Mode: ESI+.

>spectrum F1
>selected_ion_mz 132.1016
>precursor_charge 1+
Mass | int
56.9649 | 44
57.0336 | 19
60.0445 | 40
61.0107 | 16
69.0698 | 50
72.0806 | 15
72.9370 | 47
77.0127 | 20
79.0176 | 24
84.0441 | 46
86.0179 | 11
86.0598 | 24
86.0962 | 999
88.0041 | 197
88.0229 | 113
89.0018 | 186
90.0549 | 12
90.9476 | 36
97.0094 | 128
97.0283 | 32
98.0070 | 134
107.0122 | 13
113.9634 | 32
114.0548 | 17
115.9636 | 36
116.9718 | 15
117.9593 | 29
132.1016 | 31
Ion C6H14NO2+, likely [M+H]+ of C6H13NO2; structure open. Class: Carboxylic acids and derivatives. Confidence 0.97. RT 139 s.
Peaks:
  m/z 132.1016 C6H14NO2+ (precursor)
  m/z 86.0962 C5H12N+ (loss of CH2O2)
  m/z 84.0441 C4H6NO+ (loss of C2H8O)
  m/z 69.0698 C5H9+ (loss of CH5NO2)
Structure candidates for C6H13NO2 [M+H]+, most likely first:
  Leucine, CC(C)CC(N)C(=O)O (13%)
  Isoleucine, CCC(C)C(N)C(=O)O (6%)
  Norleucine, CCCCC(N)C(=O)O (4%)
  other (77%)

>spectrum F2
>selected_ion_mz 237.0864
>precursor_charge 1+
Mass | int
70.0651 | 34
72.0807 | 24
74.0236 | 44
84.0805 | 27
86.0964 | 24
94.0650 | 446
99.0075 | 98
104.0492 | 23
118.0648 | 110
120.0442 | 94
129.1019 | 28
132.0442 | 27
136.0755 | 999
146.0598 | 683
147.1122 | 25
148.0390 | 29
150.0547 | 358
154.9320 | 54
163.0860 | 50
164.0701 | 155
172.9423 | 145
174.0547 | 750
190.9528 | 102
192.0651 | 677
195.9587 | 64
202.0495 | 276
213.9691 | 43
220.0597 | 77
Putatively Formylkynurenine (C11H12N2O4, [M+H]+): NC(CC(=O)c1ccccc1NC=O)C(=O)O. (Organooxygen compounds). RT 141 s.
Peaks:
  m/z 220.0597 C11H10NO4+ (loss of NH3)
  m/z 202.0495 C11H8NO3+ (loss of H2O + NH3)
  m/z 192.0651 C10H10NO3+ (loss of CH3NO)
  m/z 174.0547 C10H8NO2+ (loss of CH5NO2)
  m/z 164.0701 C9H10NO2+ (loss of C2H3NO2)
  m/z 163.0860 C9H11N2O+ (loss of C2H2O3)
  m/z 150.0547 C8H8NO2+ (loss of C3H5NO2)
  m/z 148.0390 C8H6NO2+ (loss of C3H7NO2)
  m/z 146.0598 C9H8NO+ (loss of C2H5NO3)
  m/z 136.0755 C8H10NO+
  m/z 132.0442 C8H6NO+
  m/z 120.0442 C7H6NO+
  m/z 118.0648 C8H8N+
  m/z 104.0492 C7H6N+
  m/z 99.0075 C4H3O3+
  m/z 94.0650 C6H8N+
  m/z 84.0805 C5H10N+
  m/z 74.0236 C2H4NO2+
  m/z 70.0651 C4H8N+

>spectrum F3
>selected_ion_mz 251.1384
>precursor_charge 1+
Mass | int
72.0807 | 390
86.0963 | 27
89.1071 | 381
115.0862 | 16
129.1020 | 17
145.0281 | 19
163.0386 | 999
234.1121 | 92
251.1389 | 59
[M+H]+ of C13H18N2O3: Caffeoyl putrescin, NCCCCNC(=O)C=Cc1ccc(O)c(O)c1. Class: Cinnamic acids and derivatives. Confidence 0.99. RT 142 s.
Peaks:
  m/z 251.1389 C13H19N2O3+ (precursor)
  m/z 234.1121 C13H16NO3+ (loss of NH3)
  m/z 163.0386 C9H7O3+ caffeoyl acylium
  m/z 89.1071 C4H13N2+
  m/z 72.0807 C4H10N+
Structure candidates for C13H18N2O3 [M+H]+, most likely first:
  Caffeoyl putrescin, NCCCCNC(=O)C=Cc1ccc(O)c(O)c1 (99%)
  other (1%)

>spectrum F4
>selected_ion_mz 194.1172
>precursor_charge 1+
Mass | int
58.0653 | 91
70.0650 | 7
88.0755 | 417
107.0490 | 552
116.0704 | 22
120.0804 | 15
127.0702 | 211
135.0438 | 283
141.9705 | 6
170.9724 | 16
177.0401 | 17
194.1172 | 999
Ion formula C11H16NO2+; adduct and structure open. Confidence 0.96. RT 142 s.
Peaks:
  m/z 194.1172 C11H16NO2+ (precursor)
  m/z 135.0438 C8H7O2+ (loss of C3H9N)
  m/z 116.0704 C5H10NO2+ (loss of C6H6)
  m/z 107.0490 C7H7O+ (loss of C4H9NO)
  m/z 88.0755 C4H10NO+
  m/z 58.0653 C3H8N+
Structure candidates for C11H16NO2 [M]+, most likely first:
  C[N+](C)(C)CC(=O)c1ccc(O)cc1 (in silico) (7%)
  C[N+](C)(C)C(=O)Cc1ccc(O)cc1 (in silico) (3%)
  other (90%)

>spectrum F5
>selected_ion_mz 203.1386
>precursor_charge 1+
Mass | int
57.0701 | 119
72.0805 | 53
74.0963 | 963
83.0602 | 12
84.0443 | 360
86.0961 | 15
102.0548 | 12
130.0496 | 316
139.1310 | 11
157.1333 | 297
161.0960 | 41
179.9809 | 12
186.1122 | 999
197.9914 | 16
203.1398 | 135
Ion C9H19N2O3+, likely [M+H]+ of C9H18N2O3; structure open. Class: Carboxylic acids and derivatives. Confidence 0.99. RT 151 s.
Peaks:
  m/z 203.1398 C9H19N2O3+ (precursor)
  m/z 186.1122 C9H16NO3+ (loss of NH3)
  m/z 157.1333 C8H17N2O+ (loss of CH2O2)
  m/z 130.0496 C5H8NO3+ (loss of C4H11N)
  m/z 84.0443 C4H6NO+
  m/z 74.0963 C4H12N+
  m/z 72.0805 C4H10N+
  m/z 57.0701 C4H9+
Structure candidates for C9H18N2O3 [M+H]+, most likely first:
  2-amino-5-(butylamino)-5-oxopentanoic acid, CCCCNC(=O)CCC(N)C(=O)O (5%)
  2-amino-5-(2-methylpropylamino)-5-oxopentanoic acid, CC(C)CNC(=O)CCC(N)C(=O)O (in silico) (5%)
  other (90%)

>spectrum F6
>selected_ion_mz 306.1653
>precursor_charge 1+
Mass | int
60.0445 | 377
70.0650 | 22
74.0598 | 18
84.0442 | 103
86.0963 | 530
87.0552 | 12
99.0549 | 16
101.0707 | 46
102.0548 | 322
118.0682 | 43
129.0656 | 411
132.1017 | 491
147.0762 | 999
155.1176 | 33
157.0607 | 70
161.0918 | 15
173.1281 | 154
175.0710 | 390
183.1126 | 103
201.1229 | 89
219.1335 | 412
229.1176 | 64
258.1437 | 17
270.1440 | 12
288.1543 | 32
Ion C12H24N3O6+, likely [M+H]+ of C12H23N3O6; structure open. Class: Polypeptides. Confidence 1.00. RT 159 s.
Peaks:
  m/z 229.1176 C10H17N2O4+ (loss of C2H7NO2)
  m/z 219.1335 C9H19N2O4+ (loss of C3H5NO2)
  m/z 201.1229 C9H17N2O3+
  m/z 183.1126 C9H15N2O2+
  m/z 175.0710 C6H11N2O4+
  m/z 173.1281 C8H17N2O2+
  m/z 157.0607 C6H9N2O3+
  m/z 147.0762 C5H11N2O3+
  m/z 132.1017 C6H14NO2+
  m/z 129.0656 C5H9N2O2+
  m/z 102.0548 C4H8NO2+
  m/z 101.0707 C4H9N2O+
  m/z 86.0963 C5H12N+
  m/z 84.0442 C4H6NO+
  m/z 60.0445 C2H6NO+
Structure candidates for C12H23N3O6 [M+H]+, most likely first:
  Ser-Ser-Leu, CC(C)CC(NC(=O)C(CO)NC(=O)C(N)CO)C(=O)O (49%)
  Ser-Ser-Ile, CCC(C)C(NC(=O)C(CO)NC(=O)C(N)CO)C(=O)O (10%)
  other (41%)

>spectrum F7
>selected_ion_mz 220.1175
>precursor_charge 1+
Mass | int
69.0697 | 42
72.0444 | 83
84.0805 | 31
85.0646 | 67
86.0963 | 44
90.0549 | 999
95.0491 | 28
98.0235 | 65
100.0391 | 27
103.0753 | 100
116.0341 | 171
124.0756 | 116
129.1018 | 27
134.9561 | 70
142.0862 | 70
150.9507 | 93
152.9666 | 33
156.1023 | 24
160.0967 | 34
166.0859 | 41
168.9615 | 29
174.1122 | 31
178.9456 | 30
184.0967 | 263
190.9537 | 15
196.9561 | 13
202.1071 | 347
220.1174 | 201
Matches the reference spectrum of pantothenic acid. Formula C9H17NO5, ion [M+H]+, structure CC(C)(CO)C(O)C(=O)NCCC(=O)O. Belongs to Organooxygen compounds. RT 159 s.
Peaks:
  m/z 220.1174 C9H18NO5+ (precursor)
  m/z 202.1071 C9H16NO4+ (loss of H2O)
  m/z 184.0967 C9H14NO3+ (loss of 2 H2O)
  m/z 174.1122 C8H16NO3+ (loss of CH2O2)
  m/z 166.0859 C9H12NO2+ (loss of 3 H2O)
  m/z 160.0967 C7H14NO3+ (loss of C2H4O2)
  m/z 156.1023 C8H14NO2+ (loss of CH2O2 + H2O)
  m/z 142.0862 C7H12NO2+ (loss of C2H6O3)
  m/z 124.0756 C7H10NO+ (loss of C2H8O4)
  m/z 116.0341 C4H6NO3+
  m/z 103.0753 C5H11O2+
  m/z 100.0391 C4H6NO2+
  m/z 98.0235 C4H4NO2+
  m/z 95.0491 C6H7O+
  m/z 90.0549 C3H8NO2+
  m/z 86.0963 C5H12N+
  m/z 85.0646 C5H9O+
  m/z 72.0444 C3H6NO+
  m/z 69.0697 C5H9+

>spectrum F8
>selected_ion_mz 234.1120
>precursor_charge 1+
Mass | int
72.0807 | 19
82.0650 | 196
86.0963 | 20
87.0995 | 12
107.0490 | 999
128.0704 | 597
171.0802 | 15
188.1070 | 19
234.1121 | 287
Ion formula C13H16NO3+; adduct and structure open. Confidence 1.00. RT 160 s.
Peaks:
  m/z 234.1121 C13H16NO3+ (precursor)
  m/z 128.0704 C6H10NO2+
  m/z 107.0490 C7H7O+
  m/z 82.0650 C5H8N+

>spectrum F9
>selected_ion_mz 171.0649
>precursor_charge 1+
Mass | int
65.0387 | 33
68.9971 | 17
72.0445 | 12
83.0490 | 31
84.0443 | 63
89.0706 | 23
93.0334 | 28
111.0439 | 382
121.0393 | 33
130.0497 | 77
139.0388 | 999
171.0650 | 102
Ion C8H11O4+, likely [M+H]+ of C8H10O4; structure open. Confidence 0.93. RT 161 s.
Peaks:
  m/z 171.0650 C8H11O4+ (precursor)
  m/z 139.0388 C7H7O3+ (loss of CH4O)
  m/z 111.0439 C6H7O2+ (loss of C2H4O2)

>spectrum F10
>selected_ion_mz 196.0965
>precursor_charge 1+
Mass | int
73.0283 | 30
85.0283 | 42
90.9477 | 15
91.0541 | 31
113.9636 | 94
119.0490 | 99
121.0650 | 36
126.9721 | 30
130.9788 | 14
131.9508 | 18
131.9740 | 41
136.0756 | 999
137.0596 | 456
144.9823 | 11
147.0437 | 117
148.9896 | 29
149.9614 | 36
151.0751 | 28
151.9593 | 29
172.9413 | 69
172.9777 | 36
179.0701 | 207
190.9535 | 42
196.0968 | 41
Tentative: Tyrosine methyl ester (C10H13NO3, [M+H]+), COC(=O)C(N)Cc1ccc(O)cc1, or a close isomer. Class: Carboxylic acids and derivatives. RT 162 s.
Peaks:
  m/z 196.0968 C10H14NO3+ (precursor)
  m/z 179.0701 C10H11O3+ (loss of NH3)
  m/z 151.0751 C9H11O2+ (loss of CH3NO)
  m/z 147.0437 C9H7O2+ (loss of CH7NO)
  m/z 137.0596 C8H9O2+ (loss of C2H5NO)
  m/z 136.0756 C8H10NO+ (loss of C2H4O2)
  m/z 119.0490 C8H7O+ (loss of C2H7NO2)
  m/z 91.0541 C7H7+

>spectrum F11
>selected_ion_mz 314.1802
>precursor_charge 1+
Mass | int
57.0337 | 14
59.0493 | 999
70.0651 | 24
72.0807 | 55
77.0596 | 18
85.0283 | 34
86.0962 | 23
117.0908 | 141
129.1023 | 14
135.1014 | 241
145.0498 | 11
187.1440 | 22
Ion C12H28NO8+, likely [M+NH4]+ of C12H24O8; structure open. Class: Organooxygen compounds. Confidence 0.99. RT 164 s.
Peaks:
  m/z 135.1014 C6H15O3+
  m/z 117.0908 C6H13O2+
  m/z 59.0493 C3H7O+

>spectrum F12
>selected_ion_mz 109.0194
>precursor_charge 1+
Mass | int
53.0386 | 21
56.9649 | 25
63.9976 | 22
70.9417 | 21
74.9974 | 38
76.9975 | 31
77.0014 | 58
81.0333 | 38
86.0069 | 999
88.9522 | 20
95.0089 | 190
Unknown. RT 166 s.

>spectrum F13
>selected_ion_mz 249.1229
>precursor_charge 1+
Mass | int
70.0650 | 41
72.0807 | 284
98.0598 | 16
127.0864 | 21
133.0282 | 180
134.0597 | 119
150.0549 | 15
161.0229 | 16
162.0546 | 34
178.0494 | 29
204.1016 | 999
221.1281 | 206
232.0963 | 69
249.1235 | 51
Ion formula C13H17N2O3+; adduct and structure open. Confidence 0.98. RT 173 s.
Peaks:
  m/z 249.1235 C13H17N2O3+ (precursor)
  m/z 232.0963 C13H14NO3+ (loss of NH3)
  m/z 221.1281 C12H17N2O2+ (loss of CO)
  m/z 204.1016 C12H14NO2+ (loss of CH3NO)
  m/z 134.0597 C8H8NO+
  m/z 133.0282 C8H5O2+
  m/z 72.0807 C4H10N+
  m/z 70.0650 C4H8N+
Structure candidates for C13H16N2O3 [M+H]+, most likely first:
  NCCCCNC(=O)C=CC1=CC(=O)C(=O)C=C1 (in silico) (17%)
  other (83%)

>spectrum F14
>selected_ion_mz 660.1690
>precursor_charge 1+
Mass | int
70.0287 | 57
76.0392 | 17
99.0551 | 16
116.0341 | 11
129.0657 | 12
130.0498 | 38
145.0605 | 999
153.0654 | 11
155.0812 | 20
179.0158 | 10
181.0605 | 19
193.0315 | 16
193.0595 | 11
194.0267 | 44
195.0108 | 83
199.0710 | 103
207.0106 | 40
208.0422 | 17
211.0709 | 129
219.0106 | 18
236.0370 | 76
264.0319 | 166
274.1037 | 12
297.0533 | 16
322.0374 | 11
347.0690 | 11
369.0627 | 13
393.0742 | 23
Ion formula C26H34N3O15S+; adduct and structure open. Class: Carboxylic acids and derivatives. Confidence 0.92. RT 175 s.
Peaks:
  m/z 264.0319 C12H10NO4S+
  m/z 236.0370 C11H10NO3S+
  m/z 211.0709 C9H11N2O4+
  m/z 199.0710 C8H11N2O4+
  m/z 195.0108 C9H7O3S+
  m/z 194.0267 C9H8NO2S+
  m/z 145.0605 C5H9N2O3+
  m/z 70.0287 C3H4NO+

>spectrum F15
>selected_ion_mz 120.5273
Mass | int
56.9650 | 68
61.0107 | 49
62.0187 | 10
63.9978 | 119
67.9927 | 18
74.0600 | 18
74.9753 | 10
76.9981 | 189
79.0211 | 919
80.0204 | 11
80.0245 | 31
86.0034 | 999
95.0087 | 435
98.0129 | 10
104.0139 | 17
No annotation. RT 176 s.

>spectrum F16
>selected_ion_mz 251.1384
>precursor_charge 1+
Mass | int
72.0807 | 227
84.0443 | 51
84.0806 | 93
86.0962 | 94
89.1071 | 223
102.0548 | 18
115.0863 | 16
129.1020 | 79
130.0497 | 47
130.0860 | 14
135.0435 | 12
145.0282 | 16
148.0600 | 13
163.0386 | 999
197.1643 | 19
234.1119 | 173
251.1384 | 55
Tentative: Caffeoyl putrescin (C13H18N2O3, [M+H]+), NCCCCNC(=O)C=Cc1ccc(O)c(O)c1, or a close isomer. Belongs to Cinnamic acids and derivatives. RT 184 s.
Peaks:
  m/z 251.1384 C13H19N2O3+ (precursor)
  m/z 234.1119 C13H16NO3+ (loss of NH3)
  m/z 163.0386 C9H7O3+ (loss of C4H12N2)
  m/z 135.0435 C8H7O2+
  m/z 115.0863 C5H11N2O+
  m/z 89.1071 C4H13N2+
  m/z 72.0807 C4H10N+

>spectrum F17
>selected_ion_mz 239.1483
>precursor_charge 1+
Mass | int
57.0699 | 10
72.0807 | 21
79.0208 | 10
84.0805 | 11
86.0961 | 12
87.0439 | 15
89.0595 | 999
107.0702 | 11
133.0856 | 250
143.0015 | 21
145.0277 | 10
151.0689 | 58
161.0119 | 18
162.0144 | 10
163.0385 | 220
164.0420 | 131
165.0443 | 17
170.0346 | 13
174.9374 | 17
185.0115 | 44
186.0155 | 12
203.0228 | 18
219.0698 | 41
Ion C10H23O6+, likely [M+H]+ of C10H22O6; structure open. Confidence 0.97. RT 185 s.
Peaks:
  m/z 133.0856 C6H13O3+
  m/z 89.0595 C4H9O2+
Structure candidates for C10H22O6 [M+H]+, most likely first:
  pentaethylene glycol, OCCOCCOCCOCCOCCO (44%)
  other (56%)

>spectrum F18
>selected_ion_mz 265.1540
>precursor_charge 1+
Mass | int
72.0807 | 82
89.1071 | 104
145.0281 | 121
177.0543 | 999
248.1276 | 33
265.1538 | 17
Putatively Feruloylputrescine (C14H20N2O3, [M+H]+): COc1cc(C=CC(=O)NCCCCN)ccc1O. Compound class: Phenylpropanoids and polyketides > Cinnamic acids and derivatives. RT 190 s.
Peaks:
  m/z 265.1538 C14H21N2O3+ (precursor)
  m/z 248.1276 C14H18NO3+ (loss of NH3)
  m/z 177.0543 C10H9O3+ feruloyl acylium
  m/z 145.0281 C9H5O2+
  m/z 89.1071 C4H13N2+
  m/z 72.0807 C4H10N+

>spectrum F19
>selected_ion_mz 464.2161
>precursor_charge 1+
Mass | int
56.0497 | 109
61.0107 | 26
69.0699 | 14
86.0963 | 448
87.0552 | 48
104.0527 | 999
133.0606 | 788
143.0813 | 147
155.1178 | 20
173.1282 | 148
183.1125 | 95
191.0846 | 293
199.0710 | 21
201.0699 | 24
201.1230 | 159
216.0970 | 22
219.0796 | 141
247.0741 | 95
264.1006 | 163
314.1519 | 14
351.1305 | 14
Ion C18H34N5O7S+, likely [M+H]+ of C18H33N5O7S; structure open. Class: Polypeptides. Confidence 1.00. RT 191 s.
Peaks:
  m/z 264.1006 C9H18N3O4S+
  m/z 201.1230 C9H17N2O3+
  m/z 183.1125 C9H15N2O2+
  m/z 173.1282 C8H17N2O2+
  m/z 143.0813 C6H11N2O2+
  m/z 133.0606 C4H9N2O3+
  m/z 104.0527 C4H10NS+
  m/z 87.0552 C3H7N2O+
  m/z 86.0963 C5H12N+
  m/z 56.0497 C3H6N+
Structure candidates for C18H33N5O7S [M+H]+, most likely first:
  CCC(C)C(N)C(=O)NC(CO)C(=O)NC(CCSC)C(=O)NC(CC(N)=O)C(=O)O (in silico) (13%)
  other (87%)

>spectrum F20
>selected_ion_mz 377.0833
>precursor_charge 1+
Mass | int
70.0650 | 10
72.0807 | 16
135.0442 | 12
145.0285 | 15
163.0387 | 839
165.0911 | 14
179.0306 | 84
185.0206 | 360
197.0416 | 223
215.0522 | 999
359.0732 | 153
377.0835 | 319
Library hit: Chlorogenic Acid; C16H18O9; [M+Na]+; O=C(C=Cc1ccc(O)c(O)c1)OC1CC(O)(C(=O)O)CC(O)C1O. (Organooxygen compounds). RT 192 s.
Peaks:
  m/z 377.0835 C16H18NaO9+ (precursor)
  m/z 359.0732 C16H16NaO8+ (loss of H2O)
  m/z 215.0522 C7H12NaO6+
  m/z 197.0416 C7H10NaO5+
  m/z 185.0206 C9H6NaO3+
  m/z 179.0306 C7H8NaO4+
  m/z 163.0387 C9H7O3+ caffeoyl acylium

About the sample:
Organism: Nicotiana benthamiana
Mass spectrometer: Q Exactive
Preparation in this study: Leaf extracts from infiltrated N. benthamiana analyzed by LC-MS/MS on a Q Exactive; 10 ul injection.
Genotype: expressing PmSPS1, PmSPS2 and PmOMT4
Treatment: cinnamic acid-d6 injection
Material: leaf
Data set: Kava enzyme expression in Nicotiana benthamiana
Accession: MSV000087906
